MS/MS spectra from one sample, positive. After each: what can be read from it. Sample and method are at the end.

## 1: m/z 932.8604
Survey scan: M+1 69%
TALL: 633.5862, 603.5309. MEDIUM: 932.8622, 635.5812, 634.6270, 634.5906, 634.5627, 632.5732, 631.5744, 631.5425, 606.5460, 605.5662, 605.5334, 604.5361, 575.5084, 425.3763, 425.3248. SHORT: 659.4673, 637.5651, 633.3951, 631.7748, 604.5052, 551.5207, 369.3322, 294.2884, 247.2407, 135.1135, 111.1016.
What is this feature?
[M+NH4]+ of TG 56:2, C59H110O6 (rule-based lipid annotation). It comes off at 9.8 min. Energy setting: 20.
Peak formulas, by exact mass: 425.3248 = C25H45O5+; 425.3763 = C30H49O+; 606.5460 = C38H72NO4+; 932.8622 = C59H114NO6+ (precursor)

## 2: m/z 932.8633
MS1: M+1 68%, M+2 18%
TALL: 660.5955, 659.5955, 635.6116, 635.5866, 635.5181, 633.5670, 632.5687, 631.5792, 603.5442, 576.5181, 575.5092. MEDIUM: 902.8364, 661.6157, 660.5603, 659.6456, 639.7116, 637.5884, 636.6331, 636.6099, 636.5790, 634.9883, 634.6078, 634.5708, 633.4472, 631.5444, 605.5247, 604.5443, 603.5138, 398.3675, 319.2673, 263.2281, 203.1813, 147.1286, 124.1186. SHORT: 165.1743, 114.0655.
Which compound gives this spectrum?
Composition C59H114NO6+; not identified further. Class: Glycerolipids. Estimated probability 0.94. It comes off at 9.9 min. Energy setting: 20.
Peak formulas, by exact mass: 576.5181 = C33H70NO6+; 604.5443 = C39H72O4+•; 633.5670 = C40H75NO4+•; 659.5955 = C43H79O4+; 660.5955 = C42H78NO4+; 661.6157 = C43H81O4+

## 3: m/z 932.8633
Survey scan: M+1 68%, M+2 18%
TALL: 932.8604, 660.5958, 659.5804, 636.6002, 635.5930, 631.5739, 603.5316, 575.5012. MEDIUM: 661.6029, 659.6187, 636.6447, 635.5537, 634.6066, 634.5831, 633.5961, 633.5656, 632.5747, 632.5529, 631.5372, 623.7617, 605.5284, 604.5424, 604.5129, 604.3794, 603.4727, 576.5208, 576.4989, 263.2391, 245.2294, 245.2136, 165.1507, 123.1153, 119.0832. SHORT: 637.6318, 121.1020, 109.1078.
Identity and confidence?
Composition C59H114NO6+; not identified further. Estimated probability 0.96. It comes off at 9.9 min. Energy setting: 20.
Peak formulas, by exact mass: 121.1020 = C9H13+; 575.5012 = C37H67O4+; 576.4989 = C36H66NO4+; 576.5208 = C33H70NO6+; 603.5316 = C39H71O4+; 604.5424 = C39H72O4+•; 659.6187 = C40H83O6+; 660.5958 = C42H78NO4+; 932.8604 = C59H114NO6+ (precursor)

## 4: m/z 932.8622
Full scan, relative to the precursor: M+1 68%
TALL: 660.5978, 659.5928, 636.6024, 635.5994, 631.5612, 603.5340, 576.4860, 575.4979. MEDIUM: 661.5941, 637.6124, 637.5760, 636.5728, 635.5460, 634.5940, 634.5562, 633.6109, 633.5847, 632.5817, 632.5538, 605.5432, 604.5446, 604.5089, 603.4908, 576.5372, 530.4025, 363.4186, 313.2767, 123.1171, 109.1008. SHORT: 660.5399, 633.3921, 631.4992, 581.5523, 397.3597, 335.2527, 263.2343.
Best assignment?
Level 3: TG 56:2 | C59H110O6 | [M+NH4]+. It comes off at 9.9 min. Energy setting: 20.
Peak formulas, by exact mass: 109.1008 = C8H13+; 123.1171 = C9H15+; 576.5372 = C37H70NO3+; 603.5340 = C39H71O4+; 604.5446 = C39H72O4+•; 632.5817 = C37H78NO6+; 633.5847 = C41H77O4+; 635.5994 = C41H79O4+; 637.5760 = C40H77O5+; 637.6124 = C41H81O4+

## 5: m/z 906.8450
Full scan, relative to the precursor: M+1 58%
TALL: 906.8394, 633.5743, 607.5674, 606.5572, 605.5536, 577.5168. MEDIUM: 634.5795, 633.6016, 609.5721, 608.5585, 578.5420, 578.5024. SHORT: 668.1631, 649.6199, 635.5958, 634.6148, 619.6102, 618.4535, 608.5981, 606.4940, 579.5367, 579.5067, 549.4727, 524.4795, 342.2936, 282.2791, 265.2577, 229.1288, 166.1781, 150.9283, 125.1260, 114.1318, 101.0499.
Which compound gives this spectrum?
Composition C57H112NO6+; not identified further. Class: Glycerolipids. Estimated probability 1.00. It comes off at 9.8 min. Energy setting: 20.
Peak formulas, by exact mass: 577.5168 = C37H69O4+; 605.5536 = C39H73O4+; 607.5674 = C39H75O4+; 608.5585 = C38H74NO4+; 906.8394 = C57H112NO6+ (precursor)

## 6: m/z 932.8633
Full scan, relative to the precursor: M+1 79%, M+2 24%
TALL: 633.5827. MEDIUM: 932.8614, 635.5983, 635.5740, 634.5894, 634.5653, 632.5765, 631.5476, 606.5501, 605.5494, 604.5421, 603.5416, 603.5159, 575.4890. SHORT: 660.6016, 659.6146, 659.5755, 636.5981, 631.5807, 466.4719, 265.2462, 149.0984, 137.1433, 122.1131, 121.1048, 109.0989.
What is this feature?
Ion C59H114NO6+, likely [M+NH4]+ of C59H110O6; structure open. Class: Glycerolipids. Estimated probability 0.93. It comes off at 9.9 min. Energy setting: 20.
Peak formulas, by exact mass: 604.5421 = C39H72O4+•; 605.5494 = C39H73O4+; 633.5827 = C41H77O4+; 635.5983 = C41H79O4+; 932.8614 = C59H114NO6+ (precursor)

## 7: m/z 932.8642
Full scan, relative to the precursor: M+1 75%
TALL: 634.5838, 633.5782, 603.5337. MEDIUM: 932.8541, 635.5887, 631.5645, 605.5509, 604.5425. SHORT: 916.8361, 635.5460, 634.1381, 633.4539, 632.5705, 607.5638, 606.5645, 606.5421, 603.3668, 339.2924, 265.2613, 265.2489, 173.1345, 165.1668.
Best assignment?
[M+NH4]+ of TG 56:2, C59H110O6 (rule-based lipid annotation). It comes off at 9.8 min. Energy setting: 20.
Peak formulas, by exact mass: 603.5337 = C39H71O4+; 604.5425 = C39H72O4+•; 605.5509 = C39H73O4+; 631.5645 = C41H75O4+; 633.5782 = C41H77O4+; 932.8541 = C59H114NO6+ (precursor)

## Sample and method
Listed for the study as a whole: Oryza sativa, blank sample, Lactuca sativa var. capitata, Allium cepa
Acquired on: Waters Xevo G2 Q-Tof
Sample: tissue: spike inflorescence; organism: Zingiber mioga
Study: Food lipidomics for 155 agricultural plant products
